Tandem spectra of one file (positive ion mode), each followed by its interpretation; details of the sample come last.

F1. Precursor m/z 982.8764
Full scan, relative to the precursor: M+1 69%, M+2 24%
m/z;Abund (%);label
627.534;100;C41H71O4+
655.564;93;C43H75O4+
982.877;70;C63H116NO6+ precursor
687.627;69;C45H83O4+
628.536;47;
656.567;45;
688.631;36;
261.221;24;C18H29O+
965.852;20;C63H113O6+ (NH3 lost)
657.575;20;
966.857;16;C63H114O6+•
629.541;12;
685.613;9;C45H81O4+
689.632;8;
317.247;8;C21H33O2+
321.315;7;C22H41O+
658.582;6;
967.860;5;
686.613;5;
135.116;5;C10H15+
262.225;5;
121.102;5;
243.211;5;C18H27+
293.282;4;C20H37O+
395.348;4;
109.102;4;C8H13+
149.133;3;
367.319;3;
Annotation: triacylglycerol; TG 60:5; C63H112O6; [M+NH4]+. RT 9.9 min. Energy setting: 20.

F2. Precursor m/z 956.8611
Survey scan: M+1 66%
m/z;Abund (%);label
601.518;100;C39H69O4+
655.564;87;C43H75O4+
661.610;84;C43H81O4+
956.860;79;C61H114NO6+ precursor
602.521;47;
662.615;40;
656.568;38;
261.221;30;C18H29O+
657.576;25;
659.596;21;C43H79O4+
939.836;20;C61H111O6+ (NH3 lost)
629.550;18;C41H73O4+
627.530;15;
940.839;15;
603.526;12;
317.246;10;C21H33O2+
658.587;9;
663.618;9;
630.550;8;
599.499;7;
660.586;7;
321.313;6;
243.212;6;C18H27+
628.535;6;
262.225;5;
573.480;5;
135.117;5;C10H15+
683.589;5;
Annotation: triacylglycerol; TG 58:4; C61H110O6; [M+NH4]+. Sum composition; the individual chains are not resolved. RT 9.9 min. Energy setting: 20.

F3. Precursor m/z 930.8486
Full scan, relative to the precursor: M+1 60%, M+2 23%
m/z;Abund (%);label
657.585;100;C43H77O4+
635.596;96;C41H79O4+
930.851;84;C59H112NO6+ precursor
573.494;71;
261.231;49;
636.598;44;
601.515;41;
574.481;36;C36H64NO4+
629.547;36;C41H73O4+
658.574;32;C42H76NO4+
261.206;25;C14H29O4+
896.805;22;C58H106NO5+ (CH6O lost)
575.505;21;C37H67O4+
397.368;18;C25H49O3+
575.473;16;
913.830;16;
633.559;14;
629.568;14;C38H77O6+
151.108;12;
574.521;12;C37H68NO3+
631.578;12;
630.575;11;
577.510;11;C36H67NO4+•
634.564;10;
659.583;9;
605.553;8;C39H73O4+
914.854;8;
636.643;8;C45H82N+
Annotation: Composition C59H112NO6+; not identified further. RT 9.9 min. Energy setting: 20.

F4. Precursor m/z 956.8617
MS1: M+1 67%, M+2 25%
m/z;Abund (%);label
601.517;100;C39H69O4+
655.563;99;C43H75O4+
661.608;95;
956.859;89;C61H114NO6+ precursor
662.618;53;
602.522;46;
656.568;42;
261.221;40;C18H29O+
657.580;26;C43H77O4+
629.548;23;C41H73O4+
939.834;20;C61H111O6+ (NH3 lost)
627.531;16;
659.593;16;
940.841;15;C61H112O6+•
603.526;11;
599.508;9;
630.552;9;
660.597;9;
663.602;9;
628.535;8;
658.577;8;C42H76NO4+
317.245;7;
573.490;7;C37H65O4+
262.223;7;
321.311;6;
683.601;5;C45H79O4+
941.848;5;
243.209;5;
Annotation: Lipid: TG 58:4 (C61H110O6, [M+NH4]+). RT 9.9 min. Energy setting: 20.

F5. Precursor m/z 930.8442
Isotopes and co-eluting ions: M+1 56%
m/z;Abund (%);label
635.601;100;C41H79O4+
657.569;81;C42H75NO4+•
573.488;79;C37H65O4+
930.855;68;C59H112NO6+ precursor
261.223;40;C18H29O+
574.498;35;C37H66O4+•
657.600;35;C40H81O6+
629.556;28;
630.567;27;C37H76NO6+
636.604;26;
658.576;23;C42H76NO4+
597.010;21;
575.495;19;
631.571;16;
579.543;15;
630.831;14;
658.606;14;
530.510;14;
573.447;13;
636.580;12;
635.546;11;C39H73NO5+•
601.516;11;C39H69O4+
105.075;10;
659.602;10;
603.504;8;
633.567;8;
637.630;8;C45H81O+
913.851;7;
Annotation: Composition C59H112NO6+; not identified further. Likely class: Glycerolipids. RT 10.0 min. Energy setting: 20.

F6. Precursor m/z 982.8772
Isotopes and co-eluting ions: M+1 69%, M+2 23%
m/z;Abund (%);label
627.533;100;C41H71O4+
655.564;89;C43H75O4+
982.877;68;C63H116NO6+ precursor
687.626;67;C45H83O4+
656.568;44;
628.537;44;
688.630;34;
261.221;24;C18H29O+
965.850;19;C63H113O6+ (NH3 lost)
657.572;15;
966.854;14;C62H112NO6+ (CH4 lost)
629.540;12;
689.633;8;
317.247;7;C21H33O2+
321.313;6;
967.853;6;
262.225;5;
135.117;5;C10H15+
293.284;5;C20H37O+
243.210;5;C18H27+
685.610;4;C45H81O4+
395.351;4;
109.102;4;
121.102;4;
367.320;3;
947.840;3;
149.132;3;
123.117;3;
Annotation: Level 3: TG 60:5 | C63H112O6 | [M+NH4]+. RT 10.0 min. Energy setting: 20.

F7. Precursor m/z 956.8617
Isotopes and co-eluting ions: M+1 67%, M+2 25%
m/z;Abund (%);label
601.513;100;
661.610;93;C43H81O4+
956.861;87;C61H114NO6+ precursor
655.562;74;C43H75O4+
662.615;45;
656.568;41;
602.519;40;
261.221;32;C18H29O+
657.577;28;
627.531;20;
939.826;19;
940.825;14;
659.597;13;C43H79O4+
599.497;13;
628.534;13;
629.557;11;
109.099;10;
600.500;10;C38H66NO4+
658.580;10;
629.533;10;
663.616;9;
630.554;9;
317.247;8;C21H33O2+
603.534;8;C39H71O4+
599.525;7;C36H71O6+
243.211;6;C18H27+
940.854;6;
121.102;5;C9H13+
Annotation: Level 3: TG 58:4 | C61H110O6 | [M+NH4]+. RT 10.0 min. Energy setting: 20.

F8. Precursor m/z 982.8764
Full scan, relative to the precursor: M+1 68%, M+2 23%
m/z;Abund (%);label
627.533;100;C41H71O4+
655.564;94;C43H75O4+
982.878;70;C63H116NO6+ precursor
687.627;70;C45H83O4+
628.535;46;
656.568;46;
688.629;36;
261.221;26;C18H29O+
965.851;18;C63H113O6+ (NH3 lost)
657.572;14;
966.851;13;C62H112NO6+ (CH4 lost)
629.540;11;
689.633;9;
317.248;8;C21H33O2+
321.315;7;C22H41O+
262.225;5;
293.285;5;C20H37O+
135.117;5;C10H15+
967.856;5;
685.608;5;
121.102;5;
243.210;4;C18H27+
395.352;4;C25H47O3+
109.101;4;C8H13+
947.844;4;C63H111O5+ (H2O + NH3 lost)
149.133;4;
367.319;4;
123.117;3;
Annotation: [M+NH4]+ of TG 60:5, C63H112O6 (rule-based lipid annotation). RT 10.0 min. Energy setting: 20.

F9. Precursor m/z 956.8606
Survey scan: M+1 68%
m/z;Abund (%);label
661.611;100;C43H81O4+
956.860;96;C61H114NO6+ precursor
601.518;80;C39H69O4+
655.564;71;C43H75O4+
662.613;46;
602.522;39;
657.575;38;
599.501;36;C39H67O4+
656.564;34;C42H74NO4+
261.217;22;
629.546;22;
627.535;20;C41H71O4+
939.833;19;C61H111O6+ (NH3 lost)
659.594;19;C43H79O4+
600.505;17;
658.590;16;C43H78O4+•
261.231;14;
317.245;12;
660.604;10;C43H80O4+•
628.535;9;
663.636;9;
940.806;7;
630.562;7;
940.854;7;
573.489;7;C37H65O4+
631.560;7;
109.099;7;
630.530;6;
Annotation: Composition C61H114NO6+; not identified further. Likely class: Glycerolipids. RT 10.0 min. Energy setting: 20.

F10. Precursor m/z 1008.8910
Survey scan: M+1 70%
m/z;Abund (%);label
653.547;100;C43H73O4+
1008.894;80;C65H118NO6+ precursor
655.563;78;C43H75O4+
713.641;57;C47H85O4+
654.551;46;
657.576;40;
656.569;39;
991.868;27;C65H115O6+ (NH3 lost)
711.628;25;C47H83O4+
992.871;25;C65H116O6+•
714.644;23;
658.586;15;C43H78O4+•
712.618;10;
317.284;8;C22H37O+
261.219;8;
993.856;8;
991.915;7;
321.315;7;C22H41O+
715.657;6;C47H87O4+
659.586;5;
261.230;5;
121.104;5;
319.300;5;C22H39O+
135.118;4;
395.348;4;
317.244;3;
123.117;3;
373.310;3;
Annotation: Composition C65H118NO6+; not identified further. Likely class: Glycerolipids. RT 10.0 min. Energy setting: 20.

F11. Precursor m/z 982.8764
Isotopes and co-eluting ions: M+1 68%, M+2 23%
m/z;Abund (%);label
627.533;100;C41H71O4+
655.563;88;C43H75O4+
982.878;70;C63H116NO6+ precursor
687.625;66;C45H83O4+
628.536;45;
656.568;43;
688.630;34;
261.220;24;C18H29O+
965.851;19;C63H113O6+ (NH3 lost)
966.854;15;C62H112NO6+ (CH4 lost)
657.572;13;
629.541;10;
689.633;8;
317.247;7;C21H33O2+
321.315;6;C22H41O+
967.856;6;
135.117;5;C10H15+
121.101;5;C9H13+
395.349;5;
262.224;5;
243.211;5;C18H27+
293.283;4;C20H37O+
109.101;4;
149.133;4;
367.320;4;
685.611;3;
715.658;3;
123.118;3;
Annotation: Lipid: TG 60:5 (C63H112O6, [M+NH4]+). RT 10.0 min. Energy setting: 20.

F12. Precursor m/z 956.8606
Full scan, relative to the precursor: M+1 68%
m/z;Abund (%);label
661.615;100;C43H81O4+
956.862;86;C61H114NO6+ precursor
601.517;69;C39H69O4+
655.557;62;C42H73NO4+•
657.583;57;C43H77O4+
599.504;51;C39H67O4+
662.612;46;
629.547;32;C41H73O4+
602.526;24;C39H70O4+•
656.565;24;C42H74NO4+
627.535;20;C41H71O4+
939.837;19;C61H111O6+ (NH3 lost)
600.504;18;
659.593;17;
658.584;17;
261.220;14;
663.613;11;
940.843;11;C61H112O6+•
261.231;10;
243.204;8;
658.562;8;
602.496;8;
660.599;8;
630.557;7;
262.226;7;
317.248;7;C21H33O2+
659.569;6;
628.537;5;
Annotation: Composition C61H114NO6+; not identified further. Likely class: Glycerolipids. RT 10.0 min. Energy setting: 20.

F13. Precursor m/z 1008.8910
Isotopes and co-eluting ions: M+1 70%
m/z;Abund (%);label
653.548;100;C43H73O4+
1008.892;93;C65H118NO6+ precursor
655.562;88;C43H75O4+
713.643;52;C47H85O4+
654.549;47;
656.570;36;
657.577;36;
991.864;32;C65H115O6+ (NH3 lost)
714.642;31;C46H84NO4+
992.873;28;C65H116O6+•
711.627;21;C47H83O4+
261.218;17;
658.583;17;
712.630;14;
317.280;8;
321.312;7;
993.872;7;
715.649;6;
659.584;5;
973.852;4;
135.118;4;C10H15+
317.253;4;
109.102;4;
123.117;3;
149.133;3;
395.360;3;
395.345;3;
119.085;3;
Annotation: Composition C65H118NO6+; not identified further. Likely class: Glycerolipids. RT 10.0 min. Energy setting: 20.

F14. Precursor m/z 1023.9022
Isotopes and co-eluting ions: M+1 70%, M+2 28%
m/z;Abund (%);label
396.346;100;C24H46NO3+
1004.860;90;
966.878;33;C62H114N2O5+•
328.763;22;
712.640;19;C47H84O4+•
261.235;17;
542.100;17;
Annotation: Composition C65H119N2O6+; not identified further. This ion alone may not settle the call. RT 10.0 min. Energy setting: 20.

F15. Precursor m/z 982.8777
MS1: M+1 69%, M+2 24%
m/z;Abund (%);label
627.534;100;C41H71O4+
655.563;83;C43H75O4+
982.878;68;C63H116NO6+ precursor
687.627;61;C45H83O4+
628.536;49;
656.568;40;
688.629;35;
261.221;22;C18H29O+
965.849;17;C63H113O6+ (NH3 lost)
966.857;13;C63H114O6+•
629.541;12;
657.570;12;
317.247;8;C21H33O2+
689.633;8;
715.657;6;C47H87O4+
321.314;6;C22H41O+
121.101;5;C9H13+
967.861;5;
395.349;4;
293.283;4;C20H37O+
135.117;4;C10H15+
243.211;4;C18H27+
716.658;4;
262.225;4;
685.612;4;
149.133;3;
367.320;3;
109.103;3;
Annotation: Level 3: TG 60:5 | C63H112O6 | [M+NH4]+. RT 10.0 min. Energy setting: 20.

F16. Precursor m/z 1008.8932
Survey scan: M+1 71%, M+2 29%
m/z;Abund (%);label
653.549;100;C43H73O4+
1008.890;91;C65H118NO6+ precursor
655.563;83;C43H75O4+
713.643;54;C47H85O4+
654.553;51;
656.567;36;
991.865;34;C65H115O6+ (NH3 lost)
657.578;34;C43H77O4+
714.644;29;
992.871;26;C65H116O6+•
711.628;18;C47H83O4+
658.580;16;
261.221;15;C18H29O+
993.873;11;
712.635;10;C47H84O4+•
715.647;8;
321.317;7;C22H41O+
317.279;7;
109.102;5;C8H13+
317.246;4;C21H33O2+
121.101;4;C9H13+
319.302;4;
395.348;3;
659.590;3;
161.133;3;
973.856;3;
149.133;3;
135.117;3;
Annotation: Lipid: TG 62:6 (C65H114O6, [M+NH4]+). RT 10.0 min. Energy setting: 20.

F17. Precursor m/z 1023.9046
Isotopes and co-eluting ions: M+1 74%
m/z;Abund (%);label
669.578;100;
552.508;63;
655.554;63;C42H73NO4+•
730.936;48;
990.533;37;
Annotation: Composition C65H119N2O6+; not identified further. This ion alone may not settle the call. RT 10.0 min. Energy setting: 20.

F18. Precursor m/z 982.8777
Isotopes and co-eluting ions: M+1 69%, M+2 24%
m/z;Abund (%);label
627.534;100;C41H71O4+
655.564;75;C43H75O4+
982.879;68;C63H116NO6+ precursor
687.625;61;C45H83O4+
628.537;51;
656.567;37;
688.629;29;
261.221;21;C18H29O+
965.855;16;C63H113O6+ (NH3 lost)
966.856;14;C63H114O6+•
629.541;13;
715.655;13;
657.573;12;
689.632;7;
317.248;6;C21H33O2+
395.349;6;
716.666;6;
135.118;6;C10H15+
321.314;6;C22H41O+
121.102;5;C9H13+
967.863;4;
243.210;4;
293.283;4;
123.118;3;
233.190;3;
163.147;3;
685.611;3;
149.133;3;
Annotation: triacylglycerol; TG 60:5; C63H112O6; [M+NH4]+. RT 10.0 min. Energy setting: 20.

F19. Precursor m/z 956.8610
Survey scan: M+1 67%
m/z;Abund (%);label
661.611;100;C43H81O4+
956.854;91;C61H114NO6+ precursor
657.572;64;C42H75NO4+•
599.499;48;
658.587;47;C43H78O4+•
662.616;43;
600.503;35;
655.566;34;C43H75O4+
601.519;25;C39H69O4+
602.484;25;
261.222;23;C18H29O+
659.610;22;
940.844;17;C61H112O6+•
631.588;17;C38H79O6+
602.531;15;
629.551;14;C41H73O4+
627.539;12;
656.584;12;C39H78NO6+
603.539;11;
663.610;9;
939.821;9;
599.532;9;
630.567;9;C37H76NO6+
656.558;8;C42H74NO4+
604.535;8;
262.229;8;
135.116;8;
659.570;8;
Annotation: Formula only (level 4): ion C61H114NO6+; adduct uncertain. RT 10.0 min. Energy setting: 20.

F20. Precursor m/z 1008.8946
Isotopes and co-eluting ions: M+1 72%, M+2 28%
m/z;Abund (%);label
653.550;100;C43H73O4+
655.564;92;C43H75O4+
1008.895;81;C65H118NO6+ precursor
713.641;58;C47H85O4+
654.552;52;
656.569;42;
991.869;34;C65H115O6+ (NH3 lost)
714.645;32;
657.582;30;C43H77O4+
992.871;26;C65H116O6+•
711.629;15;C47H83O4+
261.220;14;C18H29O+
658.586;12;
993.875;9;
321.313;8;
712.635;7;
715.654;6;
982.882;6;C63H116NO6+ (C2H2 lost)
243.210;5;C18H27+
395.348;5;
261.231;5;
109.102;4;
317.282;4;C22H37O+
319.301;4;C22H39O+
135.116;4;C10H15+
121.102;4;C9H13+
659.583;4;
161.134;4;
Annotation: Lipid: TG 62:6 (C65H114O6, [M+NH4]+). RT 10.0 min. Energy setting: 20.

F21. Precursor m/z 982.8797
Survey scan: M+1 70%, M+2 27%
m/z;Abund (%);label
627.535;100;C41H71O4+
982.877;70;C63H116NO6+ precursor
655.565;55;C43H75O4+
628.537;50;
687.626;49;C45H83O4+
656.568;29;
715.660;20;C47H87O4+
688.634;20;C45H84O4+•
965.850;19;C63H113O6+ (NH3 lost)
657.579;17;C43H77O4+
261.222;13;C18H29O+
966.852;12;C62H112NO6+ (CH4 lost)
716.659;11;C46H86NO4+
629.535;10;C40H71NO4+•
233.191;8;C16H25O+
321.317;7;C22H41O+
215.179;6;C16H23+
395.347;5;
629.560;5;
135.116;5;C10H15+
658.581;5;
689.638;5;
967.864;4;
149.133;4;
121.101;3;
685.610;3;
317.244;3;
262.225;3;
Annotation: Level 3: TG 60:5 | C63H112O6 | [M+NH4]+. RT 10.0 min. Energy setting: 20.

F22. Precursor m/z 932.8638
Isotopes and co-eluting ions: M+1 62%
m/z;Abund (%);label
577.518;100;C37H69O4+
659.594;94;C43H79O4+
633.581;65;C41H77O4+
660.600;51;
578.519;51;
932.862;37;C59H114NO6+ precursor
634.584;33;
661.603;13;
579.529;9;
635.590;8;
321.313;5;C22H41O+
605.549;4;C39H73O4+
265.257;4;
109.103;3;
631.562;2;
239.236;2;
606.567;2;
915.848;2;
Annotation: Lipid: TG 56:2 (C59H110O6, [M+NH4]+). RT 10.1 min. Energy setting: 20.

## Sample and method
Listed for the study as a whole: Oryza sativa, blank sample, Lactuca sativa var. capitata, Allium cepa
Acquired on: Waters Xevo G2 Q-Tof
Sample: tissue: seed; organism: Brassica napus
Data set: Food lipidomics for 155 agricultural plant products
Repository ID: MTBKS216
